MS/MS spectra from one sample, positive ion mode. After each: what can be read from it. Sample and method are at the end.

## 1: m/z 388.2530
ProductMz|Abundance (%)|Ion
87.0440|4|
89.0595|100|C4H9O2+ (piece *CCOCCO)
107.0702|2|
131.0702|2|
133.0858|91|C6H13O3+ (piece *CCOCCOCCO)
177.1119|31|C8H17O4+ (piece *CCOCCOCCOCCO)
221.1379|5|
283.1746|4|
327.2007|4|
371.2266|37|C16H35O9+ (loss of NH3)
Assignment: [M+NH4]+ of C16H34O9: Octaethylene glycol, OCCOCCOCCOCCOCCOCCOCCOCCO. Class: Organooxygen compounds. (p = 0.91). tR 9.0 min.
Possible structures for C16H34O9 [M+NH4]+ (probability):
  Octaethylene glycol, OCCOCCOCCOCCOCCOCCOCCOCCO: 91%
  something else: 9%

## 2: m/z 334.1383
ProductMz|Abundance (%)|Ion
84.0443|3|C4H6NO+
102.0551|3|C4H8NO2+
116.0705|3|C5H10NO2+
130.0502|5|C5H8NO3+
148.0605|11|C5H10NO4+ (loss of C11H10N2O)
160.0753|16|C10H10NO+ (loss of C6H10N2O4)
170.8586|1|
175.8464|1|
288.1325|2|
334.1389|100|precursor
Assignment: Likely formula C16H19N3O5 ([M+H]+, ion C16H20N3O5+). Class: Carboxylic acids and derivatives. (p = 0.90). tR 9.3 min.

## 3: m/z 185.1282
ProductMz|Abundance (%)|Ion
55.0545|6|C4H7+ (loss of C5H10N2O2)
60.0446|2|
83.0854|20|C6H11+ (loss of C3H6N2O2)
126.0912|100|C7H12NO+ (loss of C2H5NO)
168.1017|8|C9H14NO2+ (loss of NH3)
185.1283|47|precursor
Assignment: Composition C9H17N2O2+; not identified further. (p = 0.94). tR 9.0 min.

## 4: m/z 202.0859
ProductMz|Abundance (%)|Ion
84.0443|3|
96.0443|21|C5H6NO+ (loss of C7H6O)
107.0490|100|C7H7O+ (loss of C5H5NO)
119.0488|4|
135.0441|3|
174.0552|5|C10H8NO2+ (loss of C2H4)
174.0912|32|C11H12NO+ (loss of CO)
184.0760|2|
202.0861|96|precursor
Assignment: Tentative composition C12H12NO2+. (p = 0.83). tR 9.2 min.

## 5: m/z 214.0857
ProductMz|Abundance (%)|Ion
130.0650|2|
154.0648|45|C11H8N+ (loss of C2H4O2)
168.0805|100|C12H10N+ (loss of CH2O2)
169.0882|6|
170.0961|8|C12H12N+ (loss of CO2)
172.0753|8|C11H10NO+ (loss of C2H2O)
196.0755|14|C13H10NO+ (loss of H2O)
214.0860|59|precursor
Assignment: Composition C13H12NO2+; not identified further. (p = 1.00). tR 9.1 min.

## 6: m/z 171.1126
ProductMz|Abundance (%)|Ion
55.0545|4|C4H7+ (loss of C4H8N2O2)
69.0700|3|
72.0444|50|C3H6NO+ (loss of C5H9NO)
75.0553|10|C2H7N2O+ (loss of C6H8O)
83.0854|12|C6H11+ (loss of C2H4N2O2)
86.0963|40|C5H12N+ (loss of C3H3NO2)
89.0708|100|C3H9N2O+ (loss of C5H6O)
143.0853|4|
143.1176|21|C7H15N2O+ (loss of CO)
148.0185|4|
Assignment: Composition C8H15N2O2+; not identified further. (p = 1.00). tR 9.6 min.

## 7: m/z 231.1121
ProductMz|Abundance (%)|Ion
70.0651|5|C4H8N+ (loss of C9H7NO2)
80.0492|5|C5H6N+ (loss of C8H9NO2)
114.0547|3|C5H8NO2+ (loss of C8H7N)
115.0865|10|C5H11N2O+ (loss of C8H4O)
123.0679|5|C7H9NO+•
136.0758|5|C8H10NO+ (loss of C5H5NO)
201.1018|8|C12H13N2O+ (loss of CH2O)
203.1173|4|C12H15N2O+ (loss of CO)
214.1432|5|
231.1125|100|precursor
Assignment: Likely formula C13H14N2O2 ([M+H]+, ion C13H15N2O2+). (p = 0.84). tR 8.9 min.

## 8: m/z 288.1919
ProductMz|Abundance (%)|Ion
72.0806|11|C4H10N+
86.0961|22|C5H12N+
118.0860|15|C5H12NO2+ (loss of C8H14N2O2)
129.1018|6|C6H13N2O+ (loss of C7H13NO3)
143.1177|100|C7H15N2O+ (loss of C6H11NO3)
171.1123|31|C8H15N2O2+ (loss of C5H11NO2)
224.1642|9|
242.1744|61|
270.1702|6|
283.0309|6|
Assignment: Likely formula C13H25N3O4 ([M+H]+, ion C13H26N3O4+). (p = 0.94). tR 8.9 min.
Possible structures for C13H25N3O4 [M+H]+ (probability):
  Gly-Ile-Val, CCC(C)C(NC(=O)CN)C(=O)NC(C(=O)O)C(C)C: 23%
  Gly-Leu-Val, CC(C)CC(NC(=O)CN)C(=O)NC(C(=O)O)C(C)C: 7%
  something else: 70%

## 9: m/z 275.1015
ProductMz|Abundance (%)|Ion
130.0651|9|C9H8N+ (loss of C5H7NO4)
146.0921|35|
159.0914|53|C10H11N2+ (loss of C4H4O4)
184.0756|9|C12H10NO+ (loss of C2H5NO3)
185.1073|6|C12H13N2+ (loss of C2H2O4)
188.0700|11|C11H10NO2+ (loss of C3H5NO2)
202.0860|100|C12H12NO2+ (loss of C2H3NO2)
240.0651|10|C14H10NO3+ (loss of H2O + NH3)
258.0769|16|
275.1008|13|precursor
Assignment: Likely formula C14H14N2O4 ([M+H]+, ion C14H15N2O4+). (p = 0.95). tR 9.5 min.
Possible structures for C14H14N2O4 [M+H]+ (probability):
  CC1(C(=O)O)NC(C(=O)O)Cc2c1[nH]c1ccccc21: 31%
  O=C(O)CC1NC(C(=O)O)Cc2c1[nH]c1ccccc21 (in silico): 9%
  3-(1H-indol-3-yl)-2-(2-oxopropanoylamino)propanoic acid, CC(=O)C(=O)NC(Cc1c[nH]c2ccccc12)C(=O)O (in silico): 3%
  something else: 57%

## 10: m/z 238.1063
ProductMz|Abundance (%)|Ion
120.0807|11|C8H10N+ (loss of C4H6O4)
122.0600|18|C7H8NO+ (loss of C5H8O3)
138.0909|10|C8H12NO+ (loss of C4H4O3)
146.0960|9|C10H12N+ (loss of C2H4O4)
148.1117|21|C10H14N+ (loss of C2H2O4)
164.1068|100|C10H14NO+ (loss of C2H2O3)
192.1018|35|C11H14NO2+ (loss of CH2O2)
210.1118|26|C11H16NO3+ (loss of CO)
220.0962|9|C12H14NO3+ (loss of H2O)
238.1056|62|precursor
Assignment: Likely formula C12H15NO4 ([M+H]+, ion C12H16NO4+). (p = 0.75). tR 9.4 min.

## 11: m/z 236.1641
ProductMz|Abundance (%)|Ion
55.0545|3|C4H7+ (loss of C10H15NO2)
83.0491|2|C5H7O+ (loss of C9H15NO)
101.0596|10|C5H9O2+ (loss of C9H13N)
136.1120|24|C9H14N+ (loss of C5H8O2)
190.0858|1|
218.0800|1|
236.1640|100|precursor
Assignment: Composition C14H22NO2+; not identified further. (p = 1.00). tR 9.1 min.

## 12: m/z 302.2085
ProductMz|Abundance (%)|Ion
75.0553|6|C2H7N2O+
86.0964|27|C5H12N+
132.1018|22|C6H14NO2+ (loss of C8H14N2O2)
140.0706|8|C7H10NO2+ (loss of C7H18N2O2)
143.1178|100|C7H15N2O+ (loss of C7H13NO3)
150.0628|6|
159.0916|15|C10H11N2+ (loss of C4H17NO4)
171.1125|26|C8H15N2O2+ (loss of C6H13NO2)
266.1756|10|
285.1230|11|
Assignment: Likely formula C14H27N3O4 ([M+H]+, ion C14H28N3O4+). (p = 0.94). tR 9.4 min.
Possible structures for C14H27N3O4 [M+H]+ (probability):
  Gly-Ile-Ile, CCC(C)C(NC(=O)C(NC(=O)CN)C(C)CC)C(=O)O: 17%
  Gly-Leu-Ile, CCC(C)C(NC(=O)C(CC(C)C)NC(=O)CN)C(=O)O: 5%
  Gly-Ile-Leu, CCC(C)C(NC(=O)CN)C(=O)NC(CC(C)C)C(=O)O: 4%
  something else: 74%

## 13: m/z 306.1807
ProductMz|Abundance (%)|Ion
124.0756|4|C7H10NO+ (loss of C9H14N2O2)
138.0913|5|C8H12NO+ (loss of C8H12N2O2)
149.0707|3|C8H9N2O+ (loss of C8H15NO2)
167.0812|12|C8H11N2O2+ (loss of C8H13NO)
169.0964|3|C8H13N2O2+ (loss of C8H11NO)
181.0969|2|C9H13N2O2+ (loss of C7H11NO)
261.1590|2|C15H21N2O2+ (loss of CH3NO)
288.1233|2|
289.1540|23|C16H21N2O3+ (loss of NH3)
306.1805|100|precursor
Assignment: Composition C16H24N3O3+; not identified further. (p = 0.98). tR 9.6 min.

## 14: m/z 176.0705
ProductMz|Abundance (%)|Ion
76.9992|3|
78.0032|3|
120.0806|7|C8H10N+ (loss of C2O2)
125.0024|9|
130.0649|100|C9H8N+ (loss of CH2O2)
132.0445|13|C8H6NO+ (loss of C2H4O)
148.0755|46|C9H10NO+ (loss of CO)
152.9649|4|
158.0598|43|C10H8NO+ (loss of H2O)
176.0701|62|precursor
Assignment: Likely formula C10H9NO2 ([M+H]+, ion C10H10NO2+). (p = 0.93). tR 9.4 min.

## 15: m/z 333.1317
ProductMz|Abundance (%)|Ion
123.0438|100|C7H7O2+
137.0596|19|C8H9O2+ (loss of C10H12O4)
149.0599|14|C9H9O2+ (loss of C9H12O4)
161.0597|13|C10H9O2+ (loss of C8H12O4)
174.1118|10|
187.0753|11|C12H11O2+ (loss of C6H10O4)
279.1020|14|C18H15O3+ (loss of 3 H2O)
285.1110|13|C17H17O4+ (loss of CH4O2)
297.1116|77|C18H17O4+ (loss of 2 H2O)
315.1211|16|
Assignment: Likely formula C18H20O6 ([M+H]+, ion C18H21O6+). (p = 0.93). tR 9.1 min.

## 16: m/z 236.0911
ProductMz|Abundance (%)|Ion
92.0811|1|
99.0975|1|
101.0596|2|
136.0394|3|C7H6NO2+ (loss of C5H8O2)
190.0861|2|C11H12NO2+ (loss of CH2O2)
192.0651|4|C10H10NO3+ (loss of C2H4O)
218.0805|41|C12H12NO3+ (loss of H2O)
236.0913|100|precursor
Assignment: Composition C12H14NO4+; not identified further. (p = 1.00). tR 9.7 min.

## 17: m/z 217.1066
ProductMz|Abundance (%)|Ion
83.0490|4|C5H7O+ (loss of C5H10O4)
85.0646|4|C5H9O+ (loss of C5H8O4)
89.0593|7|C4H9O2+ (loss of C6H8O3)
101.0596|5|C5H9O2+ (loss of C5H8O3)
111.0439|27|C6H7O2+ (loss of C4H10O3)
129.0544|9|C6H9O3+ (loss of C4H8O2)
155.0700|80|C8H11O3+ (loss of C2H6O2)
173.0805|49|C8H13O4+ (loss of C2H4O)
199.0966|7|C10H15O4+ (loss of H2O)
217.1064|100|precursor
Assignment: Composition C10H17O5+; not identified further. (p = 0.99). tR 9.1 min.

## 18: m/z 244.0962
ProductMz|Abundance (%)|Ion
96.0442|28|C5H6NO+ (loss of C9H8O2)
103.0540|8|C8H7+ (loss of C6H7NO3)
105.0696|1|
107.0490|8|C7H7O+ (loss of C7H7NO2)
131.0490|26|C9H7O+ (loss of C5H7NO2)
149.0595|6|C9H9O2+ (loss of C5H5NO)
169.1329|1|
198.0910|1|
199.1065|1|
244.0963|100|precursor
Assignment: Composition C14H14NO3+; not identified further. Class: Phenylpropanoic acids. (p = 0.94). tR 9.1 min.
Possible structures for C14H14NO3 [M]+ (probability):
  2-(3-hydroxypyridin-1-ium-1-yl)-3-phenylpropanoate, O=C(O)C(Cc1ccccc1)[n+]1cccc(O)c1: 30%
  something else: 70%

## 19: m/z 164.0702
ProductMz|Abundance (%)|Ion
100.0242|12|
118.0349|5|
136.0756|100|C8H10NO+ (loss of CO)
140.0704|3|
164.0703|74|precursor
Assignment: Composition C9H10NO2+; not identified further. (p = 1.00). tR 9.6 min.

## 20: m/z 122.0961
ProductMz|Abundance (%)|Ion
79.0543|8|C6H7+ (loss of C2H5N)
80.9310|2|
88.0233|2|
94.0648|2|C6H8N+ (loss of C2H4)
97.0074|4|
105.0335|7|
105.0696|8|C8H9+ (loss of NH3)
107.0728|19|C7H9N+•
116.9659|2|
122.0962|100|precursor
Assignment: Likely formula C8H11N ([M+H]+, ion C8H12N+). Class: Benzene and substituted derivatives. (p = 0.99). tR 9.1 min.
Possible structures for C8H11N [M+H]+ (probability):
  2,5-Xylidine, Cc1ccc(C)c(N)c1: 44%
  2,3-Xylidine, Cc1cccc(N)c1C: 11%
  3,4-Dimethylaniline, Cc1ccc(N)cc1C: 10%
  2,4-Dimethylaniline, Cc1ccc(N)c(C)c1: 8%
  something else: 27%

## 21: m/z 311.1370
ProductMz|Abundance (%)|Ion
107.0490|27|C7H7O+
130.0650|100|C9H8N+ (loss of C9H11NO3)
188.0705|38|C11H10NO2+ (loss of C7H9NO)
200.0700|5|C12H10NO2+ (loss of C6H9NO)
205.0966|23|
234.0917|17|C16H12NO+ (loss of C2H7NO2)
248.1068|6|C17H14NO+ (loss of CH5NO2)
263.1618|7|
293.1723|14|
294.1116|72|C18H16NO3+ (loss of NH3)
Assignment: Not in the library, but it fragments like a known compound (O=C(O)C(Cc1c[nH]c2ccccc12)NCc1ccco1) offset by +26.0157 = +C2H2. Formula C18H18N2O3, [M+H]+. The scaffold is a hypothesis. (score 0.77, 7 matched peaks). tR 9.6 min.

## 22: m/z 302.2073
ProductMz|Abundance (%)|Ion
72.0807|29|C4H10N+
86.0963|19|C5H12N+
130.0860|7|C6H12NO2+ (loss of C8H16N2O2)
132.1017|6|C6H14NO2+ (loss of C8H14N2O2)
143.1179|100|C7H15N2O+ (loss of C7H13NO3)
157.1335|35|C8H17N2O+ (loss of C6H11NO3)
171.1126|45|C8H15N2O2+ (loss of C6H13NO2)
185.1281|13|C9H17N2O2+ (loss of C5H11NO2)
231.1700|7|C11H23N2O3+ (loss of C3H5NO)
256.1416|7|
Assignment: Likely formula C14H27N3O4 ([M+H]+, ion C14H28N3O4+). (p = 0.97). tR 8.9 min.
Possible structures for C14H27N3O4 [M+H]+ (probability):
  Ala-Val-Ile, CCC(C)C(NC(=O)C(NC(=O)C(C)N)C(C)C)C(=O)O: 17%
  Ala-Val-Leu, CC(C)CC(NC(=O)C(NC(=O)C(C)N)C(C)C)C(=O)O: 12%
  something else: 71%

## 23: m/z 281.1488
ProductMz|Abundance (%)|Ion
75.0263|4|
90.0551|3|C3H8NO2+ (loss of C11H13NO2)
96.0442|12|C5H6NO+ (loss of C9H15NO3)
118.0860|11|C5H12NO2+ (loss of C9H9NO2)
123.0441|4|C7H7O2+ (loss of C7H14N2O2)
164.0703|41|C9H10NO2+ (loss of C5H11NO2)
221.0920|5|C11H13N2O3+ (loss of C3H8O)
235.1440|5|C13H19N2O2+ (loss of CH2O2)
263.1016|3|
281.1499|100|precursor
Assignment: Likely formula C14H20N2O4 ([M+H]+, ion C14H21N2O4+). Class: Carboxylic acids and derivatives. (p = 0.82). tR 9.2 min.

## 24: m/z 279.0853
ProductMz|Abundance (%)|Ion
103.0387|9|C4H7O3+ (loss of C10H8O3)
149.0229|5|C8H5O3+ (loss of C6H10O3)
151.0350|4|
162.0908|7|
190.8688|4|
191.0699|8|C11H11O3+ (loss of C3H4O3)
195.0653|7|C10H11O4+ (loss of C4H4O2)
237.0753|100|C12H13O5+ (loss of C2H2O)
237.0978|7|
279.0828|34|precursor
Assignment: Composition C14H15O6+; not identified further. (p = 0.98). tR 9.1 min.

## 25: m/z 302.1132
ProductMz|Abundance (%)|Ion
130.0649|17|C9H8N+ (loss of C6H8N2O4)
149.0707|19|C8H9N2O+ (loss of C7H7NO3)
152.0705|4|C8H10NO2+ (loss of C7H6N2O2)
153.0781|50|C8H11NO2+•
159.0913|12|C10H11N2+ (loss of C5H5NO4)
165.0657|23|C8H9N2O2+ (loss of C7H7NO2)
166.0734|6|C8H10N2O2+•
170.0598|5|C11H8NO+ (loss of C4H8N2O3)
285.1223|11|
302.1119|100|precursor
Assignment: Likely formula C15H15N3O4 ([M+H]+, ion C15H16N3O4+). (p = 0.72). tR 9.2 min.

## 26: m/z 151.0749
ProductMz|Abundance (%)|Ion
67.0543|8|C5H7+ (loss of C4H4O2)
79.0543|9|C6H7+ (loss of C3H4O2)
81.0699|10|C6H9+ (loss of C3H2O2)
95.0854|26|C7H11+ (loss of C2O2)
100.0242|7|
105.0698|41|C8H9+ (loss of CH2O2)
123.0802|100|C8H11O+ (loss of CO)
128.0192|12|
133.0645|21|C9H9O+ (loss of H2O)
151.0751|50|precursor
Assignment: Composition C9H11O2+; not identified further. (p = 1.00). tR 9.0 min.
Possible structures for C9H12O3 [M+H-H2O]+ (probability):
  4-(cyclopenten-1-yl)-4-oxobutanoic acid, O=C(O)CCC(=O)C1=CCCC1: 12%
  3-(4-oxocyclohex-2-en-1-yl)propanoic acid, O=C(O)CCC1C=CC(=O)CC1: 8%
  something else: 80%

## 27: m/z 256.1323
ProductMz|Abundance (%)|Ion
55.0543|3|C4H7+
83.0491|2|C5H7O+ (loss of C11H11NO)
101.0596|10|C5H9O2+ (loss of C11H9N)
156.0806|26|C11H10N+ (loss of C5H8O2)
164.1069|1|
192.1022|1|
210.1121|1|
220.0972|1|
238.1067|2|
256.1328|100|precursor
Assignment: Likely formula C16H18NO2 ([M]+, ion C16H18NO2+). Class: Pyridines and derivatives. (p = 0.92). tR 9.4 min.
Possible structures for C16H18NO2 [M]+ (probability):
  O=C(O)CCCC[n+]1ccc(-c2ccccc2)cc1 (in silico): 17%
  something else: 83%

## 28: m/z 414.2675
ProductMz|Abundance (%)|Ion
87.0438|4|C4H7O2+
89.0595|100|C4H9O2+
107.0702|3|
131.0700|2|
133.0857|87|C6H13O3+
177.1119|29|C8H17O4+
221.1381|3|
283.1741|4|
327.2007|3|
371.2264|23|C16H35O9+ (loss of C2H5N)
Assignment: Composition C18H40NO9+; not identified further. Class: Organooxygen compounds. (p = 0.99). tR 9.0 min.
Possible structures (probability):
  C=COCCOCCOCCOCCOCCOCCOCCOCCO as [M+NH4]+: 45%
  NCCOCCOCCOCCOCCOCCOCCOCCOCCO as [M+H]+: 21%
  CCCC(=O)OCCOCCOCCOCCOCCOCCOCCO as [M+NH4]+: 4%
  something else: 30%

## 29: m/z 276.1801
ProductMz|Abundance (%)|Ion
70.0651|14|C4H8N+
71.0492|8|C4H7O+
88.0754|8|C4H10NO+ (loss of C9H16O4)
97.1011|7|C7H13+ (loss of C6H13NO5)
116.0705|6|C5H10NO2+ (loss of C8H16O3)
125.0960|6|C8H13O+ (loss of C5H13NO4)
134.0810|100|C5H12NO3+ (loss of C8H14O2)
212.1636|13|C12H22NO2+ (loss of CH2O2 + H2O)
258.1696|30|C13H24NO4+ (loss of H2O)
276.1801|67|precursor
Assignment: Likely formula C13H25NO5 ([M+H]+, ion C13H26NO5+). (p = 0.99). tR 9.2 min.

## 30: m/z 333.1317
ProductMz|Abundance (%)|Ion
123.0437|18|C7H7O2+
133.0758|5|
149.0596|62|C9H9O2+ (loss of C9H12O4)
161.0599|6|C10H9O2+ (loss of C8H12O4)
179.0705|7|C10H11O3+ (loss of C8H10O3)
187.0750|26|C12H11O2+ (loss of C6H10O4)
205.0862|20|C12H13O3+ (loss of C6H8O3)
233.1289|7|
279.1010|50|C18H15O3+ (loss of 3 H2O)
297.1115|100|C18H17O4+ (loss of 2 H2O)
Assignment: Composition C18H21O6+; not identified further. (p = 1.00). tR 9.5 min.

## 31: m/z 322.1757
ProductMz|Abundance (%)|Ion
72.0808|12|C4H10N+
92.0805|4|
120.0806|24|C8H10N+
129.1021|100|C6H13N2O+ (loss of C10H11NO3)
157.0969|26|C7H13N2O2+ (loss of C9H11NO2)
166.0862|42|C9H12NO2+ (loss of C7H12N2O2)
305.1846|7|
Assignment: Likely formula C16H23N3O4 ([M+H]+, ion C16H24N3O4+). (p = 0.99). tR 9.4 min.

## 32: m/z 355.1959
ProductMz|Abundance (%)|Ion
73.0283|70|C3H5O2+
89.0596|100|C4H9O2+
126.0910|5|
133.0857|61|C6H13O3+
164.0696|5|
177.1122|10|C8H17O4+ (loss of C7H14O5)
239.1482|5|C10H23O6+ (loss of C5H8O3)
263.1024|7|
319.1270|5|
327.1999|6|C14H31O8+ (loss of CO)
Assignment: Likely formula C15H30O9 ([M+H]+, ion C15H31O9+). Class: Carboxylic acids and derivatives. (p = 0.97). tR 9.7 min.
Possible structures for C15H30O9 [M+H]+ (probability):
  O=COCCOCCOCCOCCOCCOCCOCCO (in silico): 22%
  something else: 78%

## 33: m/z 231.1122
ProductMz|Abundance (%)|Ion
102.0550|4|C4H8NO2+ (loss of C9H7N)
130.0650|24|C9H8N+ indolylmethyl (quinolinium)
144.0807|8|C10H10N+ (loss of C3H5NO2)
146.0598|11|C9H8NO+ (loss of C4H7NO)
154.0650|4|C11H8N+ (loss of C2H7NO2)
158.0963|100|C11H12N+ (loss of C2H3NO2)
168.0805|11|C12H10N+ (loss of CH5NO2)
188.0704|57|C11H10NO2+ (loss of C2H5N)
214.0859|43|C13H12NO2+ (loss of NH3)
231.1125|29|precursor
Assignment: C13H14N2O2, seen as [M+H]+. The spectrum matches Tetrahydroharman-3-carboxylic acid, CC1NC(C(=O)O)Cc2c1[nH]c1ccccc21 (MSI level 2). Belongs to Alkaloids and derivatives / Harmala alkaloids. tR 9.3 min.

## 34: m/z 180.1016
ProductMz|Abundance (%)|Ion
55.0545|13|C4H7+ (loss of C6H7NO2)
80.0494|56|C5H6N+ (loss of C5H8O2)
83.0490|6|C5H7O+ (loss of C5H7NO)
94.0650|5|C6H8N+ (loss of C4H6O2)
101.0596|31|C5H9O2+ (loss of C5H5N)
108.0441|9|C6H6NO+ (loss of C4H8O)
134.0600|6|C8H8NO+ (loss of C2H6O)
150.0909|10|C9H12NO+ (loss of CH2O)
152.0704|14|C8H10NO2+ (loss of C2H4)
180.1016|100|precursor
Assignment: Composition C10H14NO2+; not identified further. May be an in-source fragment. (p = 1.00). tR 8.9 min.

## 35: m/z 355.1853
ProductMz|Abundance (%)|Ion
126.0912|5|C7H12NO+
152.0703|6|C8H10NO2+
194.0810|92|C10H12NO3+ (loss of C7H15NO3)
195.0649|2|
212.0914|100|C10H14NO4+ (loss of C7H13NO2)
313.0715|3|
337.1753|2|
355.1857|17|precursor
Assignment: Best formula C17H26N2O6 as [M+H]+; not identified further. tR 9.3 min.

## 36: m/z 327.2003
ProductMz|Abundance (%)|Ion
87.0440|3|
89.0595|100|C4H9O2+ (piece *CCOCCO)
107.0703|3|
133.0857|67|C6H13O3+ (piece *CCOCCOCCO)
177.1118|14|C8H17O4+ (piece *CCOCCOCCOCCO)
239.1485|2|
283.1743|2|
327.2009|10|precursor
Assignment: [M+H]+ of C14H30O8: heptaethylene glycol, OCCOCCOCCOCCOCCOCCOCCO. Class: Organooxygen compounds. (p = 0.98). tR 9.0 min.
Possible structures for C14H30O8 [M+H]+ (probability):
  heptaethylene glycol, OCCOCCOCCOCCOCCOCCOCCO: 98%
  something else: 2%

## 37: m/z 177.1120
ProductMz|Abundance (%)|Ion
89.0596|100|C4H9O2+ (loss of C4H8O2)
93.0698|5|C7H9+ (loss of CH8O4)
117.0698|9|
131.0856|10|
133.0859|9|C6H13O3+ (loss of C2H4O)
145.0287|7|
149.0589|6|
149.0959|5|
159.1164|5|
177.1131|8|precursor
Assignment: Composition C8H17O4+; not identified further. (p = 1.00). tR 9.5 min.

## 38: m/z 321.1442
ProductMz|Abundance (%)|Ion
122.0599|38|C7H8NO+ (loss of C9H13NO4)
136.0755|100|C8H10NO+ (loss of C8H11NO4)
150.0547|88|C8H8NO2+ (loss of C8H13NO3)
164.0701|8|C9H10NO2+ (loss of C7H11NO3)
168.0650|38|C8H10NO3+ (loss of C8H11NO2)
285.1224|11|C16H17N2O3+ (loss of 2 H2O)
286.1067|13|C16H16NO4+ (loss of H2O + NH3)
303.1305|11|
304.1160|7|
321.1444|14|precursor
Assignment: Tentative composition C16H21N2O5+. (p = 0.56). tR 9.5 min.
Possible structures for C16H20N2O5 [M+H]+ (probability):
  CC1=C(O)C(=CO)C(CO)=CN1Cc1cnc(C)c(O)c1CO: 7%
  Cc1ncc(Cc2nc(C)c(O)c(CO)c2CO)c(CO)c1O: 4%
  Cc1ncc(CO)c(Cc2nc(C)c(O)c(CO)c2CO)c1O: 4%
  CC1=C(O)C(=CO)C(CO)=CN1Cc1c(CO)cnc(C)c1O: 3%
  something else: 82%

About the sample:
Source: Homo sapiens
Extract: lyophilized
Treatment: vegan diet
Material: stool
Method: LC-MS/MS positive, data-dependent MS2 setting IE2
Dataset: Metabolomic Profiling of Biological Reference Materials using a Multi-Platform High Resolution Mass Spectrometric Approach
Tags: Metabolomics, Biofluid
Repository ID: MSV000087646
